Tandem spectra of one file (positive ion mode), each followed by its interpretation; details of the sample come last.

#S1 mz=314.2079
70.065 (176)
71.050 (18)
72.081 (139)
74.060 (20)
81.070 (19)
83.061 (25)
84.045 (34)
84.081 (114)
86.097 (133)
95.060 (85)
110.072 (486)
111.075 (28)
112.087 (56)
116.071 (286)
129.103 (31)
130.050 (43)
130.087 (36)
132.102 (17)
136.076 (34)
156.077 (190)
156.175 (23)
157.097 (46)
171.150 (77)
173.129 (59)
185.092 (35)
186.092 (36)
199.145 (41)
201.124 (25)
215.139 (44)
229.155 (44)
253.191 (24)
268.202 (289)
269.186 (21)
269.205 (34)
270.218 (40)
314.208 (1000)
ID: The ion is C15H28N3O4+. Confidence 0.99. RT 1.0 min.
Peaks:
- 314.208 C15H28N3O4+ precursor
- 270.218 C14H28N3O2+ loss of CO2
- 269.186 C14H25N2O3+ loss of CH3NO
- 268.202 C14H26N3O2+ loss of CH2O2
- 253.191 C14H25N2O2+ loss of CH3NO2
- 229.155 C11H21N2O3+ loss of C4H7NO
- 215.139 C10H19N2O3+ loss of C5H9NO
- 201.124 C9H17N2O3+ loss of C6H11NO
- 199.145 C10H19N2O2+ loss of C5H9NO2
- 186.092 C12H12NO+ loss of C3H16N2O3
- 185.092 C8H13N2O3+ loss of C7H15NO
- 173.129 C8H17N2O2+ loss of C7H11NO2
- 171.150 C9H19N2O+ loss of C6H9NO3
- 157.097 C7H13N2O2+ loss of C8H15NO2
- 156.175 C10H22N+ loss of C5H6N2O4
- 156.077 C6H10N3O2+ loss of C9H18O2
- 136.076 C8H10NO+ loss of C7H18N2O3
- 130.087 C6H12NO2+ loss of C9H16N2O2
- 130.050 C5H8NO3+ loss of C10H20N2O
- 129.103 C6H13N2O+ loss of C9H15NO3
- 116.071 C5H10NO2+ loss of C10H18N2O2
- 112.087 C5H10N3+
- 110.072 C5H8N3+
- 95.060 C5H7N2+
- 86.097 C5H12N+
- 84.081 C5H10N+
- 84.045 C4H6NO+
- 83.061 C4H7N2+
- 74.060 C3H8NO+
- 72.081 C4H10N+
- 70.065 C4H8N+

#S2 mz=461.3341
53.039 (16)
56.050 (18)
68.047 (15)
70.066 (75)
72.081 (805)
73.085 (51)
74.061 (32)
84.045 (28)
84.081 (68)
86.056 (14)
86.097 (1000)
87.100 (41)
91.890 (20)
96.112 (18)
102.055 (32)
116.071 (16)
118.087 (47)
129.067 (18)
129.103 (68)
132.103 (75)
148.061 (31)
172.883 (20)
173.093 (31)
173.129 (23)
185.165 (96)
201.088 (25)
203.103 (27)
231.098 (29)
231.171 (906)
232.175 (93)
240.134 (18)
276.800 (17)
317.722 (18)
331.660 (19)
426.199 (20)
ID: The ion is C22H45N4O6+. Likely class: Carboxylic acids and derivatives. Confidence 0.98. RT 0.8 min.
Peaks:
- 231.171 C11H23N2O3+
- 185.165 C10H21N2O+
- 132.103 C6H14NO2+
- 129.103 C6H13N2O+
- 118.087 C5H12NO2+
- 86.097 C5H12N+
- 84.081 C5H10N+
- 72.081 C4H10N+
- 70.066 C4H8N+

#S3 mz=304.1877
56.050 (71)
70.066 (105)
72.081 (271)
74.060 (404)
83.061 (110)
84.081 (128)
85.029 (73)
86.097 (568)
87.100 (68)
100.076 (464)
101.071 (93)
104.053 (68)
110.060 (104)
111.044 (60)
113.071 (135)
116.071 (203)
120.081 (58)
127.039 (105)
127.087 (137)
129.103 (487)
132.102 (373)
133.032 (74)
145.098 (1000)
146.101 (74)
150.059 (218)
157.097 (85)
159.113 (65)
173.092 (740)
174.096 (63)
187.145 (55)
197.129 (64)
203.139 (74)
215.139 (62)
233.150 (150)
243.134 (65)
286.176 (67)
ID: Likely formula C13H25N3O5 ([M+H]+, ion C13H26N3O5+). Confidence 0.98. RT 1.0 min.
Candidates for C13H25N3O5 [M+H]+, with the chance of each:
- 0.09 Thr-Ala-Ile, CCC(C)C(NC(=O)C(C)NC(=O)C(N)C(C)O)C(=O)O
- 0.05 Thr-Ala-Leu, CC(C)CC(NC(=O)C(C)NC(=O)C(N)C(C)O)C(=O)O
- 0.03 Ala-Thr-Ile, CCC(C)C(NC(=O)C(NC(=O)C(C)N)C(C)O)C(=O)O
- 0.83 other
Peaks:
- 286.176 C13H24N3O4+ loss of H2O
- 243.134 C11H19N2O4+ loss of C2H7NO
- 233.150 C10H21N2O4+ loss of C3H5NO
- 215.139 C10H19N2O3+ loss of C3H7NO2
- 203.139 C9H19N2O3+ loss of C4H7NO2
- 197.129 C10H17N2O2+ loss of C3H9NO3
- 187.145 C9H19N2O2+ loss of C4H7NO3
- 173.092 C7H13N2O3+ loss of C6H13NO2
- 159.113 C7H15N2O2+ loss of C6H11NO3
- 157.097 C7H13N2O2+ loss of C6H13NO3
- 145.098 C6H13N2O2+ loss of C7H13NO3
- 132.102 C6H14NO2+ loss of C7H12N2O3
- 129.103 C6H13N2O+ loss of C7H13NO4
- 127.087 C6H11N2O+ loss of C7H15NO4
- 127.039 C6H7O3+ loss of C7H19N3O2
- 120.081 C8H10N+ loss of C5H16N2O5
- 116.071 C5H10NO2+ loss of C8H16N2O3
- 113.071 C5H9N2O+ loss of C8H17NO4
- 111.044 C6H7O2+ loss of C7H19N3O3
- 110.060 C6H8NO+ loss of C7H18N2O4
- 101.071 C4H9N2O+
- 100.076 C5H10NO+
- 86.097 C5H12N+
- 85.029 C4H5O2+
- 84.081 C5H10N+
- 83.061 C4H7N2+
- 74.060 C3H8NO+
- 72.081 C4H10N+
- 70.066 C4H8N+
- 56.050 C3H6N+

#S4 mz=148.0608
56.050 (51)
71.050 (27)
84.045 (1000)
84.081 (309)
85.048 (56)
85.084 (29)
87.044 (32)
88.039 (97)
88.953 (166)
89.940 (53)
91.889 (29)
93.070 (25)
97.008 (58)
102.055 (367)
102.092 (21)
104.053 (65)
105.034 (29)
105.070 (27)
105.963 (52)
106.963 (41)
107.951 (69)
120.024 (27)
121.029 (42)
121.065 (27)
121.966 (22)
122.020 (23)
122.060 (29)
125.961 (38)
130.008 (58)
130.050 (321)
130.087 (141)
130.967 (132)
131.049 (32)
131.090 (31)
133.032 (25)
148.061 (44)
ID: Best structure, with high confidence: glutamic acid, NC(CCC(=O)O)C(=O)O (C5H9NO4, [M+H]+). Confidence 0.95. RT 1.3 min.
Candidates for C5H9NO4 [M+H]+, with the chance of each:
- 0.95 glutamic acid, NC(CCC(=O)O)C(=O)O
- 0.05 other
Peaks:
- 148.061 C5H10NO4+ precursor
- 130.050 C5H8NO3+ loss of H2O
- 102.055 C4H8NO2+ loss of CH2O2
- 88.039 C3H6NO2+ loss of C2H4O2
- 84.045 C4H6NO+ loss of CH2O2 + H2O
- 56.050 C3H6N+ loss of C2H4O4

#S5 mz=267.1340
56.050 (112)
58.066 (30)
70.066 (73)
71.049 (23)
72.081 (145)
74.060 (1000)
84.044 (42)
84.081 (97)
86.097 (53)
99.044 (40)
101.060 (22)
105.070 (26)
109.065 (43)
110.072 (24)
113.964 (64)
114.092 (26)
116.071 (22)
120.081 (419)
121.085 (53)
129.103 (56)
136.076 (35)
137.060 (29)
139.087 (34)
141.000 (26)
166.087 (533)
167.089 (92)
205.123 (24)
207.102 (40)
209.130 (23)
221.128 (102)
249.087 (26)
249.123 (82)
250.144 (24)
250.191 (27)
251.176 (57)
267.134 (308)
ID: Tentative: H-Thr-Phe-OH (C13H18N2O4, [M+H]+), CC(O)C(N)C(=O)NC(Cc1ccccc1)C(=O)O, or a close isomer. (Carboxylic acids and derivatives). RT 1.1 min.
Peaks:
- 267.134 C13H19N2O4+ precursor
- 249.123 C13H17N2O3+ loss of H2O
- 221.128 C12H17N2O2+ loss of CH2O2
- 166.087 C9H12NO2+ loss of C4H7NO2
- 137.060 C8H9O2+ loss of C5H10N2O2
- 136.076 C8H10NO+ loss of C5H9NO3
- 129.103 C6H13N2O+ loss of C7H6O3
- 120.081 C8H10N+ loss of C5H9NO4
- 116.071 C5H10NO2+ loss of C8H9NO2
- 86.097 C5H12N+ loss of C8H7NO4
- 84.081 C5H10N+ loss of C8H9NO4
- 84.044 C4H6NO+ loss of C9H13NO3
- 74.060 C3H8NO+ loss of C10H11NO3
- 72.081 C4H10N+ loss of C9H9NO4
- 70.066 C4H8N+ loss of C9H11NO4
- 58.066 C3H8N+
- 56.050 C3H6N+

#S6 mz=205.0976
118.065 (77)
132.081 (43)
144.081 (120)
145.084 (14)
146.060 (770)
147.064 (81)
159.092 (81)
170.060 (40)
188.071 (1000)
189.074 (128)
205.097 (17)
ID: [M+H]+ of Tryptophan (C11H12N2O2); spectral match. NC(Cc1c[nH]c2ccccc12)C(=O)O The spectrum does not separate it from O=C(O)CNCc1c[nH]c2ccccc12. RT 1.0 min.
Peaks:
- 205.097 C11H13N2O2+ precursor
- 188.071 C11H10NO2+ loss of NH3
- 170.060 C11H8NO+ loss of H2O + NH3
- 159.092 C10H11N2+ loss of CH2O2
- 146.060 C9H8NO+ loss of C2H5NO
- 144.081 C10H10N+ loss of CH3NO2
- 132.081 C9H10N+ loss of C2H3NO2
- 118.065 C8H8N+ loss of C3H5NO2

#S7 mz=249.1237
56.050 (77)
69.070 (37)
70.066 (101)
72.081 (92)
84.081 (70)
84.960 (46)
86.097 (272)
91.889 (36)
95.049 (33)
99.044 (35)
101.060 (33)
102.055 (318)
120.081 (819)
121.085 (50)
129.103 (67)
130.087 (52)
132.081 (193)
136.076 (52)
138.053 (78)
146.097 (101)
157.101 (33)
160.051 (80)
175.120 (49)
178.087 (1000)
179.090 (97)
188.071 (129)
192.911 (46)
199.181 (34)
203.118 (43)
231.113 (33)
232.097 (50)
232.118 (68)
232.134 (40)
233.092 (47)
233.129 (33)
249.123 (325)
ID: Likely formula C13H16N2O3 ([M+H]+, ion C13H17N2O3+). Likely class: Carboxylic acids and derivatives. Confidence 0.72. RT 1.0 min.
Peaks:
- 249.123 C13H17N2O3+ precursor
- 233.092 C12H13N2O3+ loss of CH4
- 232.097 C13H14NO3+ loss of NH3
- 203.118 C12H15N2O+ loss of CH2O2
- 188.071 C11H10NO2+ loss of C2H7NO
- 178.087 C10H12NO2+ loss of C3H5NO
- 146.097 C10H12N+ loss of C3H5NO3
- 136.076 C8H10NO+ loss of C5H7NO2
- 132.081 C9H10N+ loss of C4H7NO3
- 130.087 C6H12NO2+ loss of C7H5NO
- 129.103 C6H13N2O+ loss of C7H4O2
- 120.081 C8H10N+ loss of C5H7NO3
- 102.055 C4H8NO2+ loss of C9H9NO
- 86.097 C5H12N+ loss of C8H5NO3
- 84.081 C5H10N+ loss of C8H7NO3
- 72.081 C4H10N+ loss of C9H7NO3
- 70.066 C4H8N+ loss of C9H9NO3
- 56.050 C3H6N+ loss of C10H11NO3

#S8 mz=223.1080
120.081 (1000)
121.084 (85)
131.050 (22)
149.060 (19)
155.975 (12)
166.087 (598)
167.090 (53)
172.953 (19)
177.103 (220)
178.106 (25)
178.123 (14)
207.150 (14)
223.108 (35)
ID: [M+H]+, C11H14N2O3, OC(=O)C(Cc1ccccc1)NC(=O)CN, Glycyl-L-phenylalanine [level 2]. RT 0.9 min.
Peaks:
- 223.108 C11H15N2O3+ precursor
- 177.103 C10H13N2O+ loss of CH2O2
- 166.087 C9H12NO2+ loss of C2H3NO
- 149.060 C9H9O2+ loss of C2H6N2O
- 131.050 C9H7O+ loss of C2H8N2O2
- 120.081 C8H10N+ phenylalanine immonium

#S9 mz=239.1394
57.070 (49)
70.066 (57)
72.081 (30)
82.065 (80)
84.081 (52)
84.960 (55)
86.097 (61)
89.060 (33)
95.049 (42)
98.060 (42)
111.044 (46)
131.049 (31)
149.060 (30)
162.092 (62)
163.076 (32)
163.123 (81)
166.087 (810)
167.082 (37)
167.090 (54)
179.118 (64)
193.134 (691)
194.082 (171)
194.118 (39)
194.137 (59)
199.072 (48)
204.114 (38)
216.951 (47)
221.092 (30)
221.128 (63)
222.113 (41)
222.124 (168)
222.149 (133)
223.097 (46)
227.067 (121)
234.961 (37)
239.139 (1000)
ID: The ion is C12H19N2O3+. Confidence 0.99. RT 0.8 min.
Peaks:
- 239.139 C12H19N2O3+ precursor
- 222.113 C12H16NO3+ loss of NH3
- 221.128 C12H17N2O2+ loss of H2O
- 194.118 C11H16NO2+ loss of CH3NO
- 194.082 C10H12NO3+ loss of C2H7N
- 193.134 C11H17N2O+ loss of CH2O2
- 179.118 C10H15N2O+ loss of C2H4O2
- 167.082 C8H11N2O2+ loss of C4H8O
- 166.087 C9H12NO2+ loss of C3H7NO
- 163.123 C10H15N2+ loss of C2H4O3
- 162.092 C10H12NO+ loss of C2H7NO2
- 111.044 C6H7O2+ loss of C6H12N2O
- 98.060 C5H8NO+ loss of C7H11NO2
- 95.049 C6H7O+ loss of C6H12N2O2
- 86.097 C5H12N+ loss of C7H7NO3
- 84.081 C5H10N+ loss of C7H9NO3
- 82.065 C5H8N+ loss of C7H11NO3
- 70.066 C4H8N+ loss of C8H11NO3
- 57.070 C4H9+ loss of C8H10N2O3

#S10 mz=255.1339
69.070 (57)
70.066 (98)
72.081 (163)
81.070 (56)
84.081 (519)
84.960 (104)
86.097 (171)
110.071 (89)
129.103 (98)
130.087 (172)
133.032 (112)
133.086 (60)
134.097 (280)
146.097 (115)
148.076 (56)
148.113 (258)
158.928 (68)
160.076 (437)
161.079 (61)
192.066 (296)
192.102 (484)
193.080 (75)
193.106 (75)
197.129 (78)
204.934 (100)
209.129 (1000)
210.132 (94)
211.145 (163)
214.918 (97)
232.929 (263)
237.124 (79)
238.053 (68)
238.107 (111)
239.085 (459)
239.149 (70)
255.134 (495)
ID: Likely formula C12H18N2O4 ([M+H]+, ion C12H19N2O4+). Likely class: Carboxylic acids and derivatives. Confidence 0.94. RT 1.0 min.
Peaks:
- 255.134 C12H19N2O4+ precursor
- 238.107 C12H16NO4+ loss of NH3
- 237.124 C12H17N2O3+ loss of H2O
- 211.145 C11H19N2O2+ loss of CO2
- 209.129 C11H17N2O2+ loss of CH2O2
- 197.129 C10H17N2O2+ loss of C2H2O2
- 192.102 C11H14NO2+ loss of CH5NO2
- 192.066 C10H10NO3+ loss of C2H9NO
- 160.076 C10H10NO+ loss of C2H9NO3
- 148.113 C10H14N+ loss of C2H5NO4
- 148.076 C9H10NO+ loss of C3H9NO3
- 146.097 C10H12N+ loss of C2H7NO4
- 134.097 C9H12N+ loss of C3H7NO4
- 133.086 C6H13O3+ loss of C6H6N2O
- 130.087 C6H12NO2+ loss of C6H7NO2
- 129.103 C6H13N2O+ loss of C6H6O3
- 86.097 C5H12N+ loss of C7H7NO4
- 84.081 C5H10N+ loss of C7H9NO4
- 81.070 C6H9+ loss of C6H10N2O4
- 72.081 C4H10N+ loss of C8H9NO4
- 70.066 C4H8N+ loss of C8H11NO4
- 69.070 C5H9+ loss of C7H10N2O4

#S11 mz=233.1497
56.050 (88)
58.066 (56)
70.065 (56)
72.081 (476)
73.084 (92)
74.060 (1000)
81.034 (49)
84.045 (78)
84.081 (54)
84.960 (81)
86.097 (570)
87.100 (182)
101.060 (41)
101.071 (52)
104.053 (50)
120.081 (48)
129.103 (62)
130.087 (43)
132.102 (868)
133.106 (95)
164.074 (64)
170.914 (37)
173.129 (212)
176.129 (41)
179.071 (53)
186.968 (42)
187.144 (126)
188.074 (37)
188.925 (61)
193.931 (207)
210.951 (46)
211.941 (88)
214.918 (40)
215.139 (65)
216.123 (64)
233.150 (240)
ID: The ion is C10H21N2O4+. Likely class: Carboxylic acids and derivatives. Confidence 1.00. RT 0.9 min.
Peaks:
- 233.150 C10H21N2O4+ precursor
- 216.123 C10H18NO4+ loss of NH3
- 215.139 C10H19N2O3+ loss of H2O
- 187.144 C9H19N2O2+ loss of CH2O2
- 176.129 C8H18NO3+ loss of C2H3NO
- 173.129 C8H17N2O2+ loss of C2H4O2
- 132.102 C6H14NO2+ loss of C4H7NO2
- 130.087 C6H12NO2+ loss of C4H9NO2
- 129.103 C6H13N2O+ loss of C4H8O3
- 120.081 C8H10N+ loss of C2H11NO4
- 101.071 C4H9N2O+ loss of C6H12O3
- 101.060 C5H9O2+ loss of C5H12N2O2
- 86.097 C5H12N+ loss of C5H9NO4
- 84.081 C5H10N+ loss of C5H11NO4
- 84.045 C4H6NO+ loss of C6H15NO3
- 81.034 C5H5O+ loss of C5H16N2O3
- 74.060 C3H8NO+ loss of C7H13NO3
- 72.081 C4H10N+ loss of C6H11NO4
- 70.065 C4H8N+ loss of C6H13NO4
- 58.066 C3H8N+ loss of C7H13NO4
- 56.050 C3H6N+ loss of C7H15NO4

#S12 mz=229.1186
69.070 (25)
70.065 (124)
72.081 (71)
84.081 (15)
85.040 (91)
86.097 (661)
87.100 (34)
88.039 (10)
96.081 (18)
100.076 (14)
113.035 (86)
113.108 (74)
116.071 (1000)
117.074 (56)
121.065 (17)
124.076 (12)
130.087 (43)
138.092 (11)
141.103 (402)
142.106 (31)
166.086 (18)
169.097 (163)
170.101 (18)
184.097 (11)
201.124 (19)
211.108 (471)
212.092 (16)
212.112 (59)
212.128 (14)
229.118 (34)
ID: The ion is C10H17N2O4+. Likely class: Carboxylic acids and derivatives. Confidence 1.00. RT 1.3 min.
Peaks:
- 229.118 C10H17N2O4+ precursor
- 211.108 C10H15N2O3+ loss of H2O
- 169.097 C8H13N2O2+ loss of C2H4O2
- 141.103 C7H13N2O+ loss of C3H4O3
- 130.087 C6H12NO2+ loss of C4H5NO2
- 116.071 C5H10NO2+ loss of C5H7NO2
- 113.108 C6H13N2+ loss of C4H4O4
- 113.035 C4H5N2O2+ loss of C6H12O2
- 86.097 C5H12N+ loss of C5H5NO4
- 85.040 C3H5N2O+ loss of C7H12O3
- 72.081 C4H10N+ loss of C6H7NO4
- 70.065 C4H8N+ loss of C6H9NO4

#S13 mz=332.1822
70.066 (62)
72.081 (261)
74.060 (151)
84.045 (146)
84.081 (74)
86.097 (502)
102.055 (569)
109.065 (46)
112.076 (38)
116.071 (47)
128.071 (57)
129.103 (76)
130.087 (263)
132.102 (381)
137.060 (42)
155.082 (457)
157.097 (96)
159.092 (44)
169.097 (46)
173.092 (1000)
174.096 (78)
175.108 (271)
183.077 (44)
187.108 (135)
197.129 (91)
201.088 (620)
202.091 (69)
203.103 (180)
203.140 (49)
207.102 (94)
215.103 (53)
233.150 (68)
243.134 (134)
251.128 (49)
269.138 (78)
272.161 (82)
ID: Likely formula C14H25N3O6 ([M+H]+, ion C14H26N3O6+). Confidence 0.97. RT 1.1 min.
Peaks:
- 272.161 C12H22N3O4+ loss of C2H4O2
- 243.134 C11H19N2O4+ loss of C3H7NO2
- 233.150 C10H21N2O4+ loss of C4H5NO2
- 215.103 C9H15N2O4+ loss of C5H11NO2
- 207.102 C12H15O3+ loss of C2H11N3O3
- 203.140 C9H19N2O3+ loss of C5H7NO3
- 203.103 C8H15N2O4+ loss of C6H11NO2
- 201.088 C8H13N2O4+ loss of C6H13NO2
- 197.129 C10H17N2O2+ loss of C4H9NO4
- 187.108 C8H15N2O3+ loss of C6H11NO3
- 183.077 C8H11N2O3+ loss of C6H15NO3
- 175.108 C7H15N2O3+ loss of C7H11NO3
- 173.092 C7H13N2O3+ loss of C7H13NO3
- 169.097 C8H13N2O2+ loss of C6H13NO4
- 159.092 C10H11N2+ loss of C4H15NO6
- 157.097 C7H13N2O2+ loss of C7H13NO4
- 155.082 C7H11N2O2+ loss of C7H15NO4
- 137.060 C8H9O2+ loss of C6H17N3O4
- 132.102 C6H14NO2+
- 130.087 C6H12NO2+
- 129.103 C6H13N2O+
- 128.071 C6H10NO2+
- 116.071 C5H10NO2+
- 109.065 C7H9O+
- 102.055 C4H8NO2+
- 86.097 C5H12N+
- 84.081 C5H10N+
- 84.045 C4H6NO+
- 74.060 C3H8NO+
- 72.081 C4H10N+
- 70.066 C4H8N+

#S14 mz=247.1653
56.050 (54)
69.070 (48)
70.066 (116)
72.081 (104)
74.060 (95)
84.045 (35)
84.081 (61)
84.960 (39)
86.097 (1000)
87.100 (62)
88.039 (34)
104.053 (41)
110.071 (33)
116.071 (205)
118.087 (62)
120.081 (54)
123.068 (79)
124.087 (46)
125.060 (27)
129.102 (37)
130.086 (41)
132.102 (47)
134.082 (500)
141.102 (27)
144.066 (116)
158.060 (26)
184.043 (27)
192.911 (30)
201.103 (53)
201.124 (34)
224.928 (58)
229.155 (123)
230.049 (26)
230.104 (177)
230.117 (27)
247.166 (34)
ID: The ion is C11H23N2O4+. Confidence 1.00. RT 0.9 min.
Peaks:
- 247.166 C11H23N2O4+ precursor
- 229.155 C11H21N2O3+ loss of H2O
- 144.066 C6H10NO3+ loss of C5H13NO
- 134.082 C5H12NO3+ loss of C6H11NO
- 132.102 C6H14NO2+ loss of C5H9NO2
- 130.086 C6H12NO2+ loss of C5H11NO2
- 120.081 C8H10N+ loss of C3H13NO4
- 118.087 C5H12NO2+ loss of C6H11NO2
- 116.071 C5H10NO2+ loss of C6H13NO2
- 86.097 C5H12N+ loss of C6H11NO4
- 84.081 C5H10N+ loss of C6H13NO4
- 74.060 C3H8NO+ loss of C8H15NO3
- 72.081 C4H10N+ loss of C7H13NO4
- 70.066 C4H8N+ loss of C7H15NO4
- 69.070 C5H9+ loss of C6H14N2O4
- 56.050 C3H6N+ loss of C8H17NO4

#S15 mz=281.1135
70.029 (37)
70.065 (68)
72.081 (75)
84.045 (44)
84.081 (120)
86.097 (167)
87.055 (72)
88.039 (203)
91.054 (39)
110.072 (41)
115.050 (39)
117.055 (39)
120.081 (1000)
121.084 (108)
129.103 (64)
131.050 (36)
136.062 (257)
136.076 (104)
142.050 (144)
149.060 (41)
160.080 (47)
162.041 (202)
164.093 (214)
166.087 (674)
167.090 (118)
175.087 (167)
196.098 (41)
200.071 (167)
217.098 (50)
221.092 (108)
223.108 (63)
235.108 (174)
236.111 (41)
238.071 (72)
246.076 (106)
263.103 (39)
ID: C13H16N2O5, [M+H]+: Asp-Phe or an isomer (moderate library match). c1ccccc1CC(N=C(O)C(N)CC(=O)O)C(=O)O. Belongs to Organic acids and derivatives > Carboxylic acids and derivatives. RT 1.1 min.
Peaks:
- 263.103 C13H15N2O4+ loss of H2O
- 246.076 C13H12NO4+ loss of H2O + NH3
- 235.108 C12H15N2O3+ loss of CH2O2
- 221.092 C11H13N2O3+ loss of C2H4O2
- 217.098 C12H13N2O2+ loss of CH2O2 + H2O
- 200.071 C12H10NO2+ loss of CH7NO3
- 175.087 C10H11N2O+ loss of C3H6O4
- 166.087 C9H12NO2+ loss of C4H5NO3
- 149.060 C9H9O2+ loss of C4H8N2O3
- 131.050 C9H7O+ loss of C4H10N2O4
- 120.081 C8H10N+ loss of C5H7NO5
- 91.054 C7H7+ loss of C6H10N2O5
- 88.039 C3H6NO2+ loss of C10H11NO3
- 70.029 C3H4NO+

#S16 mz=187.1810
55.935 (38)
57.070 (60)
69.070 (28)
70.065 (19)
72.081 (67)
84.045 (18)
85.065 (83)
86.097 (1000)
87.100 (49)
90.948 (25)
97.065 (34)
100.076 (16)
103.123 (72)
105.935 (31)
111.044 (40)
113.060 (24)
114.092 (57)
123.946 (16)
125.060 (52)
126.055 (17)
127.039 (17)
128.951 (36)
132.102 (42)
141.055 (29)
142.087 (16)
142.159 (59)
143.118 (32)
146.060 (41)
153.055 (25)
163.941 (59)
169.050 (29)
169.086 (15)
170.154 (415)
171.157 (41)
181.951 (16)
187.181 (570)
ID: Likely formula C10H22N2O ([M+H]+, ion C10H23N2O+). Confidence 0.95. RT 0.9 min.
Candidates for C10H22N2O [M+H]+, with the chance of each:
- 0.06 C5:0 Cadaverine, CCCCC(=O)NCCCCCN (in silico)
- 0.05 N-(5-aminopentyl)-3-methylbutanamide, CC(C)CC(=O)NCCCCCN (in silico)
- 0.89 other
Peaks:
- 187.181 C10H23N2O+ precursor
- 170.154 C10H20NO+ loss of NH3
- 142.159 C9H20N+ loss of CH3NO
- 114.092 C6H12NO+ loss of C4H11N
- 103.123 C5H15N2+ loss of C5H8O
- 86.097 C5H12N+ loss of C5H11NO
- 85.065 C5H9O+ loss of C5H14N2
- 72.081 C4H10N+ loss of C6H13NO
- 57.070 C4H9+ loss of C6H14N2O

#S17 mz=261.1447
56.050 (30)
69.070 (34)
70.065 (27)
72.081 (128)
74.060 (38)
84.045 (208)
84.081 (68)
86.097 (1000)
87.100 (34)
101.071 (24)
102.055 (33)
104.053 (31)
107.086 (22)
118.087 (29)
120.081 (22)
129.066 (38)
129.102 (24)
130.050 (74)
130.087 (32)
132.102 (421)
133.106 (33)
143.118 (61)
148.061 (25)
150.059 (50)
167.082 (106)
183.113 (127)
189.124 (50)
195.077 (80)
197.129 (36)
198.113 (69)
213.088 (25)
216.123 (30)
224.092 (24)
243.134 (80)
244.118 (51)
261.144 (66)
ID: Formula C11H20N2O5, ion [M+H]+. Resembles gamma-Glutamylleucine (CC(C)CC(N=C(O)CCC(N)C(=O)O)C(=O)O) but not peak for peak; possibly an isomer. RT 0.9 min.
Peaks:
- 261.144 C11H21N2O5+ precursor
- 244.118 C11H18NO5+ loss of NH3
- 243.134 C11H19N2O4+ loss of H2O
- 198.113 C10H16NO3+ loss of CH5NO2
- 132.102 C6H14NO2+ loss of C5H7NO3
- 130.050 C5H8NO3+ loss of C6H13NO2
- 102.055 C4H8NO2+ loss of C7H13NO3
- 86.097 C5H12N+ loss of C6H9NO5
- 84.045 C4H6NO+ loss of C7H15NO4
- 56.050 C3H6N+

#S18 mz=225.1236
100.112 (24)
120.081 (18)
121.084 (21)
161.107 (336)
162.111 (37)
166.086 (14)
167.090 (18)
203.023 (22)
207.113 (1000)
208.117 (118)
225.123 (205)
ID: The ion is C11H17N2O3+. Confidence 1.00. RT 1.0 min.
Peaks:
- 225.123 C11H17N2O3+ precursor
- 207.113 C11H15N2O2+ loss of H2O
- 161.107 C10H13N2+ loss of CH2O2 + H2O

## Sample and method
Species: Homo sapiens
Instrument: Q Exactive
Preparation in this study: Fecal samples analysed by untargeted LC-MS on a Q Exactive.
Material: feces
Clinical group: inflammatory bowel disease
Dataset: IBD Stool Samples Metabolomics
Repository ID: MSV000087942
